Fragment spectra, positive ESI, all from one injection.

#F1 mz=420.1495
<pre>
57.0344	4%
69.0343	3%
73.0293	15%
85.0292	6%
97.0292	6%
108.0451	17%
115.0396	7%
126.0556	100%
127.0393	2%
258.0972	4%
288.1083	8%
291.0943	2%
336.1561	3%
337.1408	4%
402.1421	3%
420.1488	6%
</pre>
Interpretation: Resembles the [M+H]+ spectrum of a known compound (Cc1occc(=O)c1OC1OC(COC2OCC(O)(CO)C2O)C(O)C(O)C1O, m/z 421.1341); the precursor differs by +HN -O. Likely C17H25NO11, observed as [M+H]+. The link is tentative. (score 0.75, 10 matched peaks). Eluted at 209 s.

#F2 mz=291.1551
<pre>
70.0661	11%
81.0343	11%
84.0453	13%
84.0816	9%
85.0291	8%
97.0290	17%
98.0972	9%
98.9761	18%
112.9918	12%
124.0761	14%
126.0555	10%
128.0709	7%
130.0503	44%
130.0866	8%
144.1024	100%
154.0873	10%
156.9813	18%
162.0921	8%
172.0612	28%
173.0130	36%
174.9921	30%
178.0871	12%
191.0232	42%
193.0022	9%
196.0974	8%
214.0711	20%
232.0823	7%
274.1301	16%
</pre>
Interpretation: Ion formula C12H23N2O6+; adduct and structure open. Likely class: Carboxylic acids and derivatives. Eluted at 209 s.

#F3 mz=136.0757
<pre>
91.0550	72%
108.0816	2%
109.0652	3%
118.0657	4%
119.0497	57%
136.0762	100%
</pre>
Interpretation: Fragments: 119.0497 C8H7O+, 91.0550 C7H7+. Ion formula C8H10NO+; adduct and structure open. May be an in-source fragment. Eluted at 209 s.

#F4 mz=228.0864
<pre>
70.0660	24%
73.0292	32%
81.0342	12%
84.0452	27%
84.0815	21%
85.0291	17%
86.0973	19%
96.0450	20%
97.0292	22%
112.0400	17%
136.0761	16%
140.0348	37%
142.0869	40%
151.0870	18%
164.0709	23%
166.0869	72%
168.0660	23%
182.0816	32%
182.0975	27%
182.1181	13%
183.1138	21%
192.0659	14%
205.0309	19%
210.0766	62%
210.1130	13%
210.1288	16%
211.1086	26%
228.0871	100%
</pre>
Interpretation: Peaks explained: 210.0766 C10H12NO4+, 182.0816 C9H12NO3+, 166.0869 C9H12NO2+, 142.0869 C7H12NO2+, 140.0348 C6H6NO3+, 73.0292 C3H5O2+. Ion formula C10H14NO5+; adduct and structure open. Eluted at 210 s.

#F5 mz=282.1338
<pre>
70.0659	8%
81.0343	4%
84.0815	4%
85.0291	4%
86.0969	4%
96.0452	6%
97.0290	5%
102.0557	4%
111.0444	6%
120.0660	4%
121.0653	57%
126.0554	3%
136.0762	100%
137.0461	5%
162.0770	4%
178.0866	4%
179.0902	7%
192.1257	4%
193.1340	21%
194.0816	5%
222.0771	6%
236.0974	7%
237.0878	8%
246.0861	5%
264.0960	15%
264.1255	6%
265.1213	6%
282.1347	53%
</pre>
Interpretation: Peaks explained: 136.0762 C8H10NO+, 121.0653 C8H9O+. Ion formula C14H20NO5+; adduct and structure open. Eluted at 211 s.

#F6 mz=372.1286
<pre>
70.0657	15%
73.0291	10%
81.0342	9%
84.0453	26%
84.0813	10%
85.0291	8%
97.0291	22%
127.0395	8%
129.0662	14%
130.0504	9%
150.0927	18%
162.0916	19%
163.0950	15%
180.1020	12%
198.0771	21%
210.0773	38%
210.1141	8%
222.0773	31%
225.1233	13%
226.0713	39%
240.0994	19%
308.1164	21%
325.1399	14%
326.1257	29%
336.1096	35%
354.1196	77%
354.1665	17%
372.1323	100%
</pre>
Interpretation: Ion formula C16H22NO9+; adduct and structure open. Eluted at 211 s.

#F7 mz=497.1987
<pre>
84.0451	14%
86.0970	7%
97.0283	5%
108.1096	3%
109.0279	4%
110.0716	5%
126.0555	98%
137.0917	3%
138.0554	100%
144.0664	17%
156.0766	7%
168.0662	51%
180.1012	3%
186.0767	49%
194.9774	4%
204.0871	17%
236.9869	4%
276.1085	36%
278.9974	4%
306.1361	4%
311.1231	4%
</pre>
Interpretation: Main product ions: 138.0554 C7H8NO2+, 126.0555 C6H8NO2+. [M+H]+, C19H32N2O13, CC(=O)NC1C(OC2C(CO)OC(O)C(NC(C)=O)C2OC(C)C(=O)O)OC(CO)C(O)C1O, (NAG)(NAM)-None [level 2]. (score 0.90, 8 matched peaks). Eluted at 211 s.

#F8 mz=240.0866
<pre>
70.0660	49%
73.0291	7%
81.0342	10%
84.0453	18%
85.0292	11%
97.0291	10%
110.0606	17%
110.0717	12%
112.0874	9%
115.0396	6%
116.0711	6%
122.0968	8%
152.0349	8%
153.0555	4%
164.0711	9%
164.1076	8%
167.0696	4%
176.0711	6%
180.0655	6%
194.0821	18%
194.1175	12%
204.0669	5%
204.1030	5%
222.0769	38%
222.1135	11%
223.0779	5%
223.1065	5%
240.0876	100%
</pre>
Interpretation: Fragment formulas: 222.0769 C11H12NO4+, 84.0453 C4H6NO+, 70.0660 C4H8N+. Ion formula C11H14NO5+; adduct and structure open. Eluted at 212 s.

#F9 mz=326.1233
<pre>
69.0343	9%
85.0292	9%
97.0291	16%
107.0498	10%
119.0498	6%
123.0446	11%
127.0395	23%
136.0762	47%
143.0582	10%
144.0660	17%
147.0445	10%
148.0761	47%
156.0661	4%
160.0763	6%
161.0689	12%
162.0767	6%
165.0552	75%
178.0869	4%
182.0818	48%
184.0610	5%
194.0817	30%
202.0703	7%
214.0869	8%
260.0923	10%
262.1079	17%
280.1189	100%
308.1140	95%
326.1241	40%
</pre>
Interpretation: Fragments: 308.1140 C15H18NO6+, 280.1189 C14H18NO5+, 165.0552 C9H9O3+. Ion formula C15H20NO7+; adduct and structure open. May be an in-source fragment of F6. Eluted at 213 s.

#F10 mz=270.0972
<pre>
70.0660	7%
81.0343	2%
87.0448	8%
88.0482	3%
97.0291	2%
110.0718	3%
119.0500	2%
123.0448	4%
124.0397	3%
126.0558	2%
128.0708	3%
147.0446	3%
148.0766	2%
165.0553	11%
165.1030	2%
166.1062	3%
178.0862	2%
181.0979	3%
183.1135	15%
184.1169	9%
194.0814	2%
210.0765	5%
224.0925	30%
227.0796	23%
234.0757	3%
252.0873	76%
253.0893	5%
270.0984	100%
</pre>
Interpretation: Ion formula C12H16NO6+; adduct and structure open. Eluted at 213 s.

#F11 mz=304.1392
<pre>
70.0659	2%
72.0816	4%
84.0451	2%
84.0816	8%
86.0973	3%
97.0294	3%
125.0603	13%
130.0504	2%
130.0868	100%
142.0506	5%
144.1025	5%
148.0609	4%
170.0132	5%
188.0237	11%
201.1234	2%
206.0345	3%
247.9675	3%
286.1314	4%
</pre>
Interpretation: Best ion formula, uncertain: C13H22NO7+. Eluted at 213 s.

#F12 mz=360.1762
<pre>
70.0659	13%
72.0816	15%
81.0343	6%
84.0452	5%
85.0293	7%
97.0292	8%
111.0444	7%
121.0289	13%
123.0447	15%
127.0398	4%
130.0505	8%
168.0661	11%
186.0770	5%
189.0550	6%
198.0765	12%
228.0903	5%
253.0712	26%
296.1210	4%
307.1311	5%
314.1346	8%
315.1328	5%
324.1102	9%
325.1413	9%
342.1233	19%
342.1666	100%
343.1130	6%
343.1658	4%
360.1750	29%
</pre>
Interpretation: Formula only (level 4): C15H25N3O7, [M+H]+. Eluted at 213 s.

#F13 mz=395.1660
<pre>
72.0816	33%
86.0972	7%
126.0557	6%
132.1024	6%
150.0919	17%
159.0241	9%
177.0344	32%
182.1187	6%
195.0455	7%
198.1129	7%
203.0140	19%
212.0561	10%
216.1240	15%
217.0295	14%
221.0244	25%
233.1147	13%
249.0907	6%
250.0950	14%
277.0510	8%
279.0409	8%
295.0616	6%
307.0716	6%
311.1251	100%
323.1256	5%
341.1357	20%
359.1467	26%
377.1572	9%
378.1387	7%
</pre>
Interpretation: C15H27N2O10+; most likely C15H26N2O10 as [M+H]+. No structure assigned. Likely class: Carboxylic acids and derivatives. Eluted at 213 s.

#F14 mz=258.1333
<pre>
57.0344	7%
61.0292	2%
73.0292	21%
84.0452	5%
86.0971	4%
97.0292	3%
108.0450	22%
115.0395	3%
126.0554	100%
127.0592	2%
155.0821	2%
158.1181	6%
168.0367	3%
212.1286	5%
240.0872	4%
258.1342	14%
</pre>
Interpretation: Ion formula C12H20NO5+; adduct and structure open. Eluted at 214 s.

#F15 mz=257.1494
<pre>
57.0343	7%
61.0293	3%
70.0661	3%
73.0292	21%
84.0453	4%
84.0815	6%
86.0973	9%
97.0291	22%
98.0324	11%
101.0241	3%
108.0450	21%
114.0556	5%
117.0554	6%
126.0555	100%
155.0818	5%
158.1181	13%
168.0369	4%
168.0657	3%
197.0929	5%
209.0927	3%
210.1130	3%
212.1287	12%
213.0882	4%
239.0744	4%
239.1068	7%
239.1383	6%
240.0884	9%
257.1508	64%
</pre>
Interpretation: Best ion formula, uncertain: C12H21N2O4+. Eluted at 215 s.

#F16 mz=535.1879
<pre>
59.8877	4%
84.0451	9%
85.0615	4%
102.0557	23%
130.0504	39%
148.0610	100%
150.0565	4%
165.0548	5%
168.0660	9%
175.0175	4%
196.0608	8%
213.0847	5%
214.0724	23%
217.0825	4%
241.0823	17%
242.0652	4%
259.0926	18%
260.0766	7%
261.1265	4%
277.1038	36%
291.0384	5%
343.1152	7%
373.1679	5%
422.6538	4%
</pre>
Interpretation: C20H31N4O13+; most likely C20H30N4O13 as [M+H]+. No structure assigned. Eluted at 215 s.
Candidates for C20H30N4O13 [M+H]+, with the chance of each: NC(CCC(=O)NC(CCC(=O)NC(CCC(=O)NC(CCC(=O)O)C(=O)O)C(=O)O)C(=O)O)C(=O)O (in silico): 0.15; NC(CCC(=O)NC(CCC(=O)NC(CCC(=O)O)C(=O)NC(CCC(=O)O)C(=O)O)C(=O)O)C(=O)O: 0.14; NC(CCC(=O)NC(CCC(=O)O)C(=O)NC(CCC(=O)NC(CCC(=O)O)C(=O)O)C(=O)O)C(=O)O: 0.10; other: 0.61

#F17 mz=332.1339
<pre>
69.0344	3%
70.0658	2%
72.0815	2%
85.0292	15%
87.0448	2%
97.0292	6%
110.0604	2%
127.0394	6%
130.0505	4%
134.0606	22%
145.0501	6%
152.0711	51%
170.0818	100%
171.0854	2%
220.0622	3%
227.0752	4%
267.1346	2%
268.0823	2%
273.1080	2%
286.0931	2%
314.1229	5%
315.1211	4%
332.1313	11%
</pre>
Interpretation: Ion formula C14H22NO8+; adduct and structure open. Eluted at 215 s.

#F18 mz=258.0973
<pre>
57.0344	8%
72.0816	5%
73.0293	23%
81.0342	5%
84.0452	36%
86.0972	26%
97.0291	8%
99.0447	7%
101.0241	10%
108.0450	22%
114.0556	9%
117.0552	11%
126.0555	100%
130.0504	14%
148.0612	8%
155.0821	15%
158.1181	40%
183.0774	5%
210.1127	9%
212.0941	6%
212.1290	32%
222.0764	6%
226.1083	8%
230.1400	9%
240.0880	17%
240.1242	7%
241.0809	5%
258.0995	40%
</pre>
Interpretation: Assigned ions: 158.1181 C8H16NO2+, 126.0555 C6H8NO2+, 108.0450 C6H6NO+, 86.0972 C5H12N+, 84.0452 C4H6NO+, 73.0293 C3H5O2+. C11H16NO6+; most likely C11H15NO6 as [M+H]+. No structure assigned. Eluted at 216 s.

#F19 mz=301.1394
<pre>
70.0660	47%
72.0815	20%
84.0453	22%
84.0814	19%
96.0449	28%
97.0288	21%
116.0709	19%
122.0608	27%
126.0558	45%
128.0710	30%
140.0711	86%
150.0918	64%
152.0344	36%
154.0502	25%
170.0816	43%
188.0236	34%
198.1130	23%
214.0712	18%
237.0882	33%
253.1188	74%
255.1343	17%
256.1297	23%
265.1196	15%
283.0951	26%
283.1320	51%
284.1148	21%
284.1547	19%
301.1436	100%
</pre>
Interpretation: Ion formula C13H21N2O6+; adduct and structure open. Eluted at 217 s.

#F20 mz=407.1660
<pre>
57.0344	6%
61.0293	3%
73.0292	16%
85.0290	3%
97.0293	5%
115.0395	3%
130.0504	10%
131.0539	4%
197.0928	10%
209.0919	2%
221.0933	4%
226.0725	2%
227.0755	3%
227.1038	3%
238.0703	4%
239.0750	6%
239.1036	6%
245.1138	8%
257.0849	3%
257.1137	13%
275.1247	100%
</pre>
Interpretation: Main product ions: 275.1247 C11H19N2O6+, 257.1137 C11H17N2O5+, 245.1138 C10H17N2O5+, 197.0928 C9H13N2O3+, 130.0504 C5H8NO3+, 73.0292 C3H5O2+. C16H27N2O10+; most likely C16H26N2O10 as [M+H]+. No structure assigned. Eluted at 218 s.

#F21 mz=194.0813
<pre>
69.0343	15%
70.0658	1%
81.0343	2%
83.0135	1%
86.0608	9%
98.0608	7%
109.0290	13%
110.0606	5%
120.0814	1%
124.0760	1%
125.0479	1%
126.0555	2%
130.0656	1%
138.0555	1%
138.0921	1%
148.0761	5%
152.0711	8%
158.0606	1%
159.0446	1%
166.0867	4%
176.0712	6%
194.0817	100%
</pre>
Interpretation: Assigned ions: 176.0712 C10H10NO2+, 152.0711 C8H10NO2+, 109.0290 C6H5O2+, 98.0608 C5H8NO+, 86.0608 C4H8NO+, 69.0343 C4H5O+. Ion formula C10H12NO3+; adduct and structure open. May be an in-source fragment. Eluted at 219 s.

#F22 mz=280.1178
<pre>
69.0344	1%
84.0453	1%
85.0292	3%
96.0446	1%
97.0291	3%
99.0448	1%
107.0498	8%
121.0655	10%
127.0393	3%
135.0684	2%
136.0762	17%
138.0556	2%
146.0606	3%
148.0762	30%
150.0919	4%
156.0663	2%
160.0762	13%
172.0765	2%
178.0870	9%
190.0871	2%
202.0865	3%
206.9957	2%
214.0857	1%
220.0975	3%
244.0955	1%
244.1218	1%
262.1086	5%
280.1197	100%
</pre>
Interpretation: Ion formula C14H18NO5+; adduct and structure open. Eluted at 219 s.

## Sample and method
Source given for the study: cereal vinegar sediment (food)
Instrument: Q Exactive HF-X
Study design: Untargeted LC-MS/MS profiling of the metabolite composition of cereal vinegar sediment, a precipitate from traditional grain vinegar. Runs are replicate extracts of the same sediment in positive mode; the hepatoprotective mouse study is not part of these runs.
Preparation in this study: 100 mg sediment extracted with 80% methanol containing 2-chlorophenylalanine, bead grinding, ultrasonication, centrifugation, 0.22 um filtration. Vanquish UHPLC, HSS T3 column, Q Exactive HF-X, positive mode, DDA HCD.
Sample: method: positive mode, HSS T3, Q Exactive HF-X; material: cereal vinegar sediment; extract: 80% methanol
Study: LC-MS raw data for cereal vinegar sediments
Keywords: cereal vinegar sediment, LC-MS
Repository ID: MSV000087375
